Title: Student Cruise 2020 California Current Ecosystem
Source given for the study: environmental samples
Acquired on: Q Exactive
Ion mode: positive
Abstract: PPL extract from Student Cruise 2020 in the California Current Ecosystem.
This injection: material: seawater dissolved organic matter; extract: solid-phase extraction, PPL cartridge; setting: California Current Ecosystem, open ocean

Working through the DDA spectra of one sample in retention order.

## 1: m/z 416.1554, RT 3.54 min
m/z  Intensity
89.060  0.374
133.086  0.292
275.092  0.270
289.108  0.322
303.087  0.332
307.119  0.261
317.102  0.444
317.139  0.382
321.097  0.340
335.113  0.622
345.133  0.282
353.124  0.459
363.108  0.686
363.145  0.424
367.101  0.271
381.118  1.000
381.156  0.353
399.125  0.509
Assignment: Likely formula C18H22O10 ([M+NH4]+, ion C18H26NO10+).
Peak formulas, by exact mass: m/z 89.060 C4H9O2+; m/z 133.086 C6H13O3+; m/z 275.092 C15H15O5+; m/z 289.108 C16H17O5+; m/z 303.087 C16H15O6+; m/z 307.119 C16H19O6+; m/z 317.102 C17H17O6+; m/z 321.097 C16H17O7+; m/z 335.113 C17H19O7+; m/z 353.124 C17H21O8+; m/z 363.108 C18H19O8+; m/z 381.118 C18H21O9+

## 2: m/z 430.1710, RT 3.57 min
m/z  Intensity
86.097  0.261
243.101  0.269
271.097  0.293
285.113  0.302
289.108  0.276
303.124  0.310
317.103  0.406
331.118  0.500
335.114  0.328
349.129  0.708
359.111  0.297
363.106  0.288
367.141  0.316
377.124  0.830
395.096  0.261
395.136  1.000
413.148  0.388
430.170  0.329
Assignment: The ion is C19H28NO10+.
Peak formulas, by exact mass: m/z 271.097 C16H15O4+; m/z 285.113 C17H17O4+; m/z 289.108 C16H17O5+; m/z 303.124 C17H19O5+; m/z 317.103 C17H17O6+; m/z 331.118 C18H19O6+; m/z 335.114 C17H19O7+; m/z 349.129 C18H21O7+; m/z 367.141 C18H23O8+; m/z 377.124 C19H21O8+; m/z 395.136 C19H23O9+; m/z 430.170 precursor

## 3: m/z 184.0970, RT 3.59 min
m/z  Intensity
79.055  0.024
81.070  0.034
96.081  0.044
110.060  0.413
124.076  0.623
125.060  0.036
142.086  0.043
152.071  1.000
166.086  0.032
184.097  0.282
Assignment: Likely formula C9H13NO3 ([M+H]+, ion C9H14NO3+).
Peak formulas, by exact mass: m/z 96.081 C6H10N+; m/z 110.060 C6H8NO+; m/z 124.076 C7H10NO+; m/z 142.086 C7H12NO2+; m/z 152.071 C8H10NO2+; m/z 184.097 precursor

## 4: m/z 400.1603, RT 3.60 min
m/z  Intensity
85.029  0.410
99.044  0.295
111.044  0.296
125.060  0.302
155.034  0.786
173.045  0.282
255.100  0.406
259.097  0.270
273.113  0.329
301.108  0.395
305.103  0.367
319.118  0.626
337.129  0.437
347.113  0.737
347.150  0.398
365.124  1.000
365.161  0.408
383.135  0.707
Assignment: The ion is C18H26NO9+.
Peak formulas, by exact mass: m/z 85.029 C4H5O2+; m/z 99.044 C5H7O2+; m/z 111.044 C6H7O2+; m/z 125.060 C7H9O2+; m/z 155.034 C7H7O4+; m/z 173.045 C7H9O5+; m/z 259.097 C15H15O4+; m/z 273.113 C16H17O4+; m/z 301.108 C17H17O5+; m/z 305.103 C16H17O6+; m/z 319.118 C17H19O6+; m/z 337.129 C17H21O7+; m/z 347.113 C18H19O7+; m/z 365.124 C18H21O8+; m/z 383.135 C18H23O9+

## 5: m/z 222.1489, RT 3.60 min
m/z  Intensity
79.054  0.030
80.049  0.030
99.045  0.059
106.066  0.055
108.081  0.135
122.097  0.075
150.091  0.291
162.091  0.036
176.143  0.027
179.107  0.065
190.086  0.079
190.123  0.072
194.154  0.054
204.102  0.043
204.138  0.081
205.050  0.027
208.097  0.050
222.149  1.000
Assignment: The ion is C13H20NO2+.
Peak formulas, by exact mass: m/z 79.054 C6H7+; m/z 80.049 C5H6N+; m/z 99.045 C5H7O2+; m/z 106.066 C7H8N+; m/z 108.081 C7H10N+; m/z 122.097 C8H12N+; m/z 150.091 C9H12NO+; m/z 162.091 C10H12NO+; m/z 176.143 C12H18N+; m/z 179.107 C11H15O2+; m/z 190.123 C12H16NO+; m/z 194.154 C12H20NO+; m/z 204.138 C13H18NO+; m/z 222.149 precursor

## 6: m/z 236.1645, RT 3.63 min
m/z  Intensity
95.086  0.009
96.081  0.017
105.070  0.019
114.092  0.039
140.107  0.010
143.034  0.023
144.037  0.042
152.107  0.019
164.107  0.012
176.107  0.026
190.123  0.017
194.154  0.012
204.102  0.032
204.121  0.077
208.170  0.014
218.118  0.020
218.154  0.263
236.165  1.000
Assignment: The ion is C14H22NO2+.
Peak formulas, by exact mass: m/z 96.081 C6H10N+; m/z 105.070 C8H9+; m/z 114.092 C6H12NO+; m/z 152.107 C9H14NO+; m/z 164.107 C10H14NO+; m/z 176.107 C11H14NO+; m/z 190.123 C12H16NO+; m/z 194.154 C12H20NO+; m/z 208.170 C13H22NO+; m/z 218.154 C14H20NO+; m/z 236.165 precursor

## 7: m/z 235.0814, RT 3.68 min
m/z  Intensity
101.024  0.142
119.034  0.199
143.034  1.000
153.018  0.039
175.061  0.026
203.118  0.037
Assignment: Likely formula C9H14O7 ([M+H]+, ion C9H15O7+). Likely class: Carboxylic acids and derivatives.
Peak formulas, by exact mass: m/z 101.024 C4H5O3+; m/z 119.034 C4H7O4+; m/z 143.034 C6H7O4+
Structure candidates for C9H14O7 [M+H]+, most likely first: 0.30 Trimethyl citrate, COC(=O)CC(O)(CC(=O)OC)C(=O)OC; 0.05 3-ethoxycarbonyl-3-hydroxy-5-methoxy-5-oxopentanoic acid, CCOC(=O)C(O)(CC(=O)O)CC(=O)OC; 0.65 other

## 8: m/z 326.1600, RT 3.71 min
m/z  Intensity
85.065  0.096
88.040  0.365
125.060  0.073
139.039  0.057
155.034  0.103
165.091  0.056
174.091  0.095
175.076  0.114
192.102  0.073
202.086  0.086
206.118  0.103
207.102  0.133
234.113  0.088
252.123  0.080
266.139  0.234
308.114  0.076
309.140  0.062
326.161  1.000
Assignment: The ion is C16H24NO6+.
Peak formulas, by exact mass: m/z 85.065 C5H9O+; m/z 88.040 C3H6NO2+; m/z 125.060 C7H9O2+; m/z 139.039 C7H7O3+; m/z 155.034 C7H7O4+; m/z 165.091 C10H13O2+; m/z 174.091 C11H12NO+; m/z 175.076 C11H11O2+; m/z 206.118 C12H16NO2+; m/z 207.102 C12H15O3+; m/z 234.113 C13H16NO3+; m/z 252.123 C13H18NO4+; m/z 266.139 C14H20NO4+; m/z 326.161 precursor

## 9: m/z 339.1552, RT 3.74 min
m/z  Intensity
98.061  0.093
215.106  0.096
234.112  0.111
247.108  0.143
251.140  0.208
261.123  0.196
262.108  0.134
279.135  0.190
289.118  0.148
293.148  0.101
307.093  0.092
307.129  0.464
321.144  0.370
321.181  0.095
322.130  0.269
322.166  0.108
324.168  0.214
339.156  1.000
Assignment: The ion is C16H23N2O6+.
Peak formulas, by exact mass: m/z 98.061 C5H8NO+; m/z 234.112 C13H16NO3+; m/z 247.108 C13H15N2O3+; m/z 251.140 C13H19N2O3+; m/z 261.123 C14H17N2O3+; m/z 262.108 C14H16NO4+; m/z 279.135 C14H19N2O4+; m/z 289.118 C15H17N2O4+; m/z 307.129 C15H19N2O5+; m/z 322.130 C16H20NO6+; m/z 339.156 precursor

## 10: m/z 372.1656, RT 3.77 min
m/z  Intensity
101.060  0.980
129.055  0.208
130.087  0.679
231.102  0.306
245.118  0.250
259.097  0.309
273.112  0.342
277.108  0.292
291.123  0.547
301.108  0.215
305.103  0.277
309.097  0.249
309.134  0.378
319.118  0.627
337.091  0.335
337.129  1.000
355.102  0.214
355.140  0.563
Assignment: The ion is C17H26NO8+.
Peak formulas, by exact mass: m/z 101.060 C5H9O2+; m/z 129.055 C6H9O3+; m/z 231.102 C14H15O3+; m/z 245.118 C15H17O3+; m/z 259.097 C15H15O4+; m/z 273.112 C16H17O4+; m/z 277.108 C15H17O5+; m/z 291.123 C16H19O5+; m/z 301.108 C17H17O5+; m/z 305.103 C16H17O6+; m/z 309.097 C15H17O7+; m/z 309.134 C16H21O6+; m/z 319.118 C17H19O6+; m/z 337.129 C17H21O7+; m/z 355.140 C17H23O8+

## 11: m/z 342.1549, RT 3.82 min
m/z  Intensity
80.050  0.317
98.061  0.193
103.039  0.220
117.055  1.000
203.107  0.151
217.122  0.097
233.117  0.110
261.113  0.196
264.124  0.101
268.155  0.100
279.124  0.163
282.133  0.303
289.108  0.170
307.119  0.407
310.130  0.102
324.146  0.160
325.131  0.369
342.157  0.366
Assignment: The ion is C16H24NO7+.
Peak formulas, by exact mass: m/z 80.050 C5H6N+; m/z 98.061 C5H8NO+; m/z 103.039 C4H7O3+; m/z 117.055 C5H9O3+; m/z 203.107 C13H15O2+; m/z 217.122 C14H17O2+; m/z 233.117 C14H17O3+; m/z 261.113 C15H17O4+; m/z 264.124 C14H18NO4+; m/z 268.155 C14H22NO4+; m/z 279.124 C15H19O5+; m/z 289.108 C16H17O5+; m/z 307.119 C16H19O6+; m/z 310.130 C15H20NO6+; m/z 342.157 precursor

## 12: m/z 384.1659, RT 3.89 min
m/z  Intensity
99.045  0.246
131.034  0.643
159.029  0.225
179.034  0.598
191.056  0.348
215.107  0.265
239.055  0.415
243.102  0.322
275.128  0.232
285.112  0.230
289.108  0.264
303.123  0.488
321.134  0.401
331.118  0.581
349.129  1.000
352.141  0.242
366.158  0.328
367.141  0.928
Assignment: No annotation.

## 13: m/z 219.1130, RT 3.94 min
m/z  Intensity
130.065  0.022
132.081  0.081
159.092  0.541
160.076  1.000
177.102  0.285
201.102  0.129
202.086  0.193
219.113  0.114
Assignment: Likely formula C12H14N2O2 ([M+H]+, ion C12H15N2O2+). Likely class: Indoles and derivatives.
Peak formulas, by exact mass: m/z 132.081 C9H10N+; m/z 159.092 C10H11N2+; m/z 160.076 C10H10NO+; m/z 177.102 C10H13N2O+; m/z 201.102 C12H13N2O+; m/z 202.086 C12H12NO2+; m/z 219.113 precursor
Structure candidates for C12H14N2O2 [M+H]+, most likely first: 0.11 N-Acetylserotonin, CC(=O)NCCc1c[nH]c2ccc(O)cc12; 0.03 3a-acetoxyl-1,2,3,3a,8,8a-hexahydropyrrolo-[2,3-b]indol, CC(=O)OC12CCNC1Nc1ccccc12; 0.86 other

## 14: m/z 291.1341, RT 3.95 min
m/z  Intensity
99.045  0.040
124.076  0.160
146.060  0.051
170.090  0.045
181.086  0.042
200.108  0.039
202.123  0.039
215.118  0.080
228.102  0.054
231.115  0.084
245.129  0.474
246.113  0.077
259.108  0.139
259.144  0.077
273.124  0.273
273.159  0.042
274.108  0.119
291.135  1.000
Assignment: The ion is C15H19N2O4+.
Peak formulas, by exact mass: m/z 99.045 C5H7O2+; m/z 124.076 C7H10NO+; m/z 146.060 C9H8NO+; m/z 181.086 C10H13O3+; m/z 200.108 C13H14NO+; m/z 202.123 C13H16NO+; m/z 215.118 C13H15N2O+; m/z 228.102 C14H14NO2+; m/z 245.129 C14H17N2O2+; m/z 246.113 C14H16NO3+; m/z 259.108 C14H15N2O3+; m/z 273.124 C15H17N2O3+; m/z 274.108 C15H16NO4+; m/z 291.135 precursor

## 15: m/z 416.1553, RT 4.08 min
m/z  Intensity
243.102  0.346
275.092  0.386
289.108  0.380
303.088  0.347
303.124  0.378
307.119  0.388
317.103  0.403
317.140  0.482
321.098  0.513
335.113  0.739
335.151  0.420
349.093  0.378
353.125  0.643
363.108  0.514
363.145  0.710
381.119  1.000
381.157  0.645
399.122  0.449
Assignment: Likely formula C18H22O10 ([M+NH4]+, ion C18H26NO10+).
Peak formulas, by exact mass: m/z 243.102 C15H15O3+; m/z 275.092 C15H15O5+; m/z 289.108 C16H17O5+; m/z 303.088 C16H15O6+; m/z 303.124 C17H19O5+; m/z 307.119 C16H19O6+; m/z 317.103 C17H17O6+; m/z 321.098 C16H17O7+; m/z 335.113 C17H19O7+; m/z 349.093 C17H17O8+; m/z 353.125 C17H21O8+; m/z 363.108 C18H19O8+; m/z 381.119 C18H21O9+

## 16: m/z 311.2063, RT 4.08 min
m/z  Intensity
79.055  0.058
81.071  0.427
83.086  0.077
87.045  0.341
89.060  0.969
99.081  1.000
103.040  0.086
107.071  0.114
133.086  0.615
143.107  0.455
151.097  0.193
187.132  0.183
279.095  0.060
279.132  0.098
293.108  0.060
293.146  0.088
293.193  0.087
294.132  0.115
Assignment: No confident match or formula.

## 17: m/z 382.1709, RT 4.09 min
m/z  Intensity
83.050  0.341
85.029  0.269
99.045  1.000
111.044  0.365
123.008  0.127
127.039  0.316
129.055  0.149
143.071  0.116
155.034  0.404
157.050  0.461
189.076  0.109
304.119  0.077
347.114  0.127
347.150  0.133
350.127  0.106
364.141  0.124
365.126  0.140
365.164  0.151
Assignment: Likely formula C15H24O10 ([M+NH4]+, ion C15H28NO10+).
Peak formulas, by exact mass: m/z 83.050 C5H7O+; m/z 85.029 C4H5O2+; m/z 99.045 C5H7O2+; m/z 111.044 C6H7O2+; m/z 127.039 C6H7O3+; m/z 129.055 C6H9O3+; m/z 143.071 C7H11O3+; m/z 155.034 C7H7O4+; m/z 157.050 C7H9O4+; m/z 189.076 C8H13O5+

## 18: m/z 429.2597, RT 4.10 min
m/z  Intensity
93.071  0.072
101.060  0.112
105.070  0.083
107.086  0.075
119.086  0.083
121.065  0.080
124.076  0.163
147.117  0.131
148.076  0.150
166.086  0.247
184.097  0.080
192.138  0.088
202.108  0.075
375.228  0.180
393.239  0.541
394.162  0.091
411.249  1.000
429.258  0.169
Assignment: Likely formula C21H36N2O7 ([M+H]+, ion C21H37N2O7+).
Peak formulas, by exact mass: m/z 93.071 C7H9+; m/z 101.060 C5H9O2+; m/z 105.070 C8H9+; m/z 107.086 C8H11+; m/z 119.086 C9H11+; m/z 121.065 C8H9O+; m/z 124.076 C7H10NO+; m/z 147.117 C11H15+; m/z 148.076 C9H10NO+; m/z 166.086 C9H12NO2+; m/z 184.097 C9H14NO3+; m/z 192.138 C12H18NO+; m/z 202.108 C9H16NO4+; m/z 393.239 C21H33N2O5+; m/z 411.249 C21H35N2O6+; m/z 429.258 precursor

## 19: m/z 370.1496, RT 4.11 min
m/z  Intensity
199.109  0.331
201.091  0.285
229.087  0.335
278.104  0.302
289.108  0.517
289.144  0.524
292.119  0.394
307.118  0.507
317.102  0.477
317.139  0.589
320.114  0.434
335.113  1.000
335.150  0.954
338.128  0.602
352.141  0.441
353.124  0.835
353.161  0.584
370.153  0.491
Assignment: The ion is C17H24NO8+.
Peak formulas, by exact mass: m/z 201.091 C13H13O2+; m/z 229.087 C14H13O3+; m/z 278.104 C14H16NO5+; m/z 289.108 C16H17O5+; m/z 292.119 C15H18NO5+; m/z 307.118 C16H19O6+; m/z 317.102 C17H17O6+; m/z 320.114 C16H18NO6+; m/z 335.113 C17H19O7+; m/z 352.141 C17H22NO7+; m/z 353.124 C17H21O8+; m/z 370.153 precursor

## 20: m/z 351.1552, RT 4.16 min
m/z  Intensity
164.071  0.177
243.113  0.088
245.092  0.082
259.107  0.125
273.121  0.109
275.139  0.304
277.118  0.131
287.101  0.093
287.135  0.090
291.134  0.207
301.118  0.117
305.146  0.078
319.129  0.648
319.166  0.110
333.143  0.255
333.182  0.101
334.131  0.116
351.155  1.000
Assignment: The ion is C17H23N2O6+.
Peak formulas, by exact mass: m/z 164.071 C9H10NO2+; m/z 243.113 C14H15N2O2+; m/z 259.107 C11H17NO6+•; m/z 273.121 C12H19NO6+•; m/z 275.139 C15H19N2O3+; m/z 277.118 C14H17N2O4+; m/z 291.134 C15H19N2O4+; m/z 319.129 C16H19N2O5+; m/z 351.155 precursor

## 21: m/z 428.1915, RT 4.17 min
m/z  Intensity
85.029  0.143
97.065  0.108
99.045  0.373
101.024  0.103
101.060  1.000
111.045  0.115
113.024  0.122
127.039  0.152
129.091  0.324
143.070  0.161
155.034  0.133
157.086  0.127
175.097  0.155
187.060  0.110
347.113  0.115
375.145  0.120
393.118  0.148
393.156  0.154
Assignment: Likely formula C20H26O9 ([M+NH4]+, ion C20H30NO9+).
Peak formulas, by exact mass: m/z 85.029 C4H5O2+; m/z 97.065 C6H9O+; m/z 99.045 C5H7O2+; m/z 101.024 C4H5O3+; m/z 101.060 C5H9O2+; m/z 111.045 C6H7O2+; m/z 113.024 C5H5O3+; m/z 127.039 C6H7O3+; m/z 129.091 C7H13O2+; m/z 143.070 C7H11O3+; m/z 155.034 C7H7O4+; m/z 157.086 C8H13O3+; m/z 175.097 C8H15O4+; m/z 187.060 C8H11O5+; m/z 347.113 C18H19O7+; m/z 375.145 C20H23O7+; m/z 393.156 C20H25O8+

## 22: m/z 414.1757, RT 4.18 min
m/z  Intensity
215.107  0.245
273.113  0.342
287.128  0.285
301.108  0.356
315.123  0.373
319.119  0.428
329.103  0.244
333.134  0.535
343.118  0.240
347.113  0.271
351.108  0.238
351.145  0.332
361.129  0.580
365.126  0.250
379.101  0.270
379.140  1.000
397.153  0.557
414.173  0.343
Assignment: Likely formula C19H24O9 ([M+NH4]+, ion C19H28NO9+).
Peak formulas, by exact mass: m/z 215.107 C14H15O2+; m/z 273.113 C16H17O4+; m/z 287.128 C17H19O4+; m/z 301.108 C17H17O5+; m/z 315.123 C18H19O5+; m/z 319.119 C17H19O6+; m/z 329.103 C18H17O6+; m/z 333.134 C18H21O6+; m/z 343.118 C19H19O6+; m/z 347.113 C18H19O7+; m/z 351.108 C17H19O8+; m/z 351.145 C18H23O7+; m/z 361.129 C19H21O7+; m/z 379.140 C19H23O8+; m/z 414.173 precursor

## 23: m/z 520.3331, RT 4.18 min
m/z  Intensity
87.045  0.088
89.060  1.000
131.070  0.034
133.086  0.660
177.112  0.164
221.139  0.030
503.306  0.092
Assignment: Level 2: undecaethylene glycol | C22H46O12 | [M+NH4]+ | OCCOCCOCCOCCOCCOCCOCCOCCOCCOCCOCCO. Class: Organooxygen compounds.
Peak formulas, by exact mass: m/z 87.045 C4H7O2+; m/z 89.060 C4H9O2+ (*CCOCCO); m/z 131.070 C6H11O3+; m/z 133.086 C6H13O3+ (*CCOCCOCCO); m/z 177.112 C8H17O4+ (*CCOCCOCCOCCO); m/z 221.139 C10H21O5+ (*CCOCCOCCOCCOCCO); m/z 503.306 C22H47O12+

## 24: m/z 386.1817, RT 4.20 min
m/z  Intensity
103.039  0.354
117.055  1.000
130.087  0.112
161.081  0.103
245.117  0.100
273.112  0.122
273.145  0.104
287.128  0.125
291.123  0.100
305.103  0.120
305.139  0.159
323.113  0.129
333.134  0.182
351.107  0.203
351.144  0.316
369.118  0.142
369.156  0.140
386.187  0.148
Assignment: Likely formula C18H24O8 ([M+NH4]+, ion C18H28NO8+).
Peak formulas, by exact mass: m/z 103.039 C4H7O3+; m/z 117.055 C5H9O3+; m/z 161.081 C7H13O4+; m/z 245.117 C15H17O3+; m/z 273.112 C16H17O4+; m/z 287.128 C17H19O4+; m/z 291.123 C16H19O5+; m/z 305.103 C16H17O6+; m/z 305.139 C17H21O5+; m/z 323.113 C16H19O7+; m/z 333.134 C18H21O6+; m/z 351.144 C18H23O7+; m/z 369.156 C18H25O8+; m/z 386.187 precursor

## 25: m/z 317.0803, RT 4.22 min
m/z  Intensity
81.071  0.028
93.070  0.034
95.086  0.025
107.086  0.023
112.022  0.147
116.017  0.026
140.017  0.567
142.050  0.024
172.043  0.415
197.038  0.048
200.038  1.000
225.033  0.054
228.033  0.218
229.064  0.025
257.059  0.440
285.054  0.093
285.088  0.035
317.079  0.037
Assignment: Likely formula C12H16N2O6S ([M+H]+, ion C12H17N2O6S+). Likely class: Carboxylic acids and derivatives.
Peak formulas, by exact mass: m/z 112.022 C5H6NS+; m/z 140.017 C6H6NOS+; m/z 172.043 C7H10NO2S+; m/z 197.038 C8H9N2O2S+; m/z 200.038 C8H10NO3S+; m/z 225.033 C9H9N2O3S+; m/z 228.033 C9H10NO4S+; m/z 257.059 C10H13N2O4S+; m/z 285.054 C11H13N2O5S+; m/z 317.079 precursor
Structure candidates for C12H16N2O6S [M+H]+, most likely first: 0.11 COC(=O)CNC(=O)C1CSC2(C(=O)OC)CCC(=O)N12 (in silico); 0.89 other

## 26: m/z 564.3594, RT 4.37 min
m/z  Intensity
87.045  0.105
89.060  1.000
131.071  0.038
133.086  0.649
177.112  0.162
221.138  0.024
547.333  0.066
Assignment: Level 2: dodecaethylene glycol | C24H50O13 | [M+NH4]+ | OCCOCCOCCOCCOCCOCCOCCOCCOCCOCCOCCOCCO Regioisomers cannot be ruled out by MS2. (Organic oxygen compounds > Organooxygen compounds).
Peak formulas, by exact mass: m/z 87.045 C4H7O2+; m/z 89.060 C4H9O2+ (*CCOCCO); m/z 131.071 C6H11O3+; m/z 133.086 C6H13O3+ (*CCOCCOCCO); m/z 177.112 C8H17O4+ (*CCOCCOCCOCCO); m/z 221.138 C10H21O5+ (*CCOCCOCCOCCOCCO); m/z 547.333 C24H51O13+

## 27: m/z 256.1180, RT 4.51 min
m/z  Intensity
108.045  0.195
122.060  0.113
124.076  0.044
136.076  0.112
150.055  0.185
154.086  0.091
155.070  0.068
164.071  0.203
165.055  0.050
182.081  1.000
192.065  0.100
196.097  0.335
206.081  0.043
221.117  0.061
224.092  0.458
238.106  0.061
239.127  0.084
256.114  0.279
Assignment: The ion is C12H18NO5+.
Peak formulas, by exact mass: m/z 108.045 C6H6NO+; m/z 122.060 C7H8NO+; m/z 124.076 C7H10NO+; m/z 136.076 C8H10NO+; m/z 150.055 C8H8NO2+; m/z 154.086 C8H12NO2+; m/z 155.070 C8H11O3+; m/z 164.071 C9H10NO2+; m/z 165.055 C9H9O3+; m/z 182.081 C9H12NO3+; m/z 192.065 C10H10NO3+; m/z 196.097 C10H14NO3+; m/z 224.092 C11H14NO4+

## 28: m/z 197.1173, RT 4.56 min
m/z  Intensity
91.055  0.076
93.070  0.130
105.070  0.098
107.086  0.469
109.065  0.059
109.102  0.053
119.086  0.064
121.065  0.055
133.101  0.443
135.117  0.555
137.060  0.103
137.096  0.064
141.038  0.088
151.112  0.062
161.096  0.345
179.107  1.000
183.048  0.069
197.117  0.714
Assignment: Loliolide, C11H16O3, [M+H]+, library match (level 2). SMILES CC1(C)CC(O)CC2(C)OC(=O)C=C12 Regioisomers cannot be ruled out by MS2. Compound class: Benzofurans.
Peak formulas, by exact mass: m/z 91.055 C7H7+; m/z 93.070 C7H9+; m/z 105.070 C8H9+; m/z 107.086 C8H11+; m/z 109.065 C7H9O+; m/z 109.102 C8H13+; m/z 119.086 C9H11+; m/z 121.065 C8H9O+; m/z 133.101 C10H13+; m/z 135.117 C10H15+; m/z 137.060 C8H9O2+; m/z 137.096 C9H13O+; m/z 151.112 C10H15O+; m/z 161.096 C11H13O+; m/z 179.107 C11H15O2+; m/z 197.117 precursor

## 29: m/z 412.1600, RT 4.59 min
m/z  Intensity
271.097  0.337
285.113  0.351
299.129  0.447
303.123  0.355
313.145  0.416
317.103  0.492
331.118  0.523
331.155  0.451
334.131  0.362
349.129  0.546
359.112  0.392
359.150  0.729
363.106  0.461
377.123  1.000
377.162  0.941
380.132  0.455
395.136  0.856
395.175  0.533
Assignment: The ion is C19H26NO9+.
Peak formulas, by exact mass: m/z 271.097 C16H15O4+; m/z 285.113 C17H17O4+; m/z 299.129 C18H19O4+; m/z 303.123 C17H19O5+; m/z 317.103 C17H17O6+; m/z 331.118 C18H19O6+; m/z 349.129 C18H21O7+; m/z 377.123 C19H21O8+
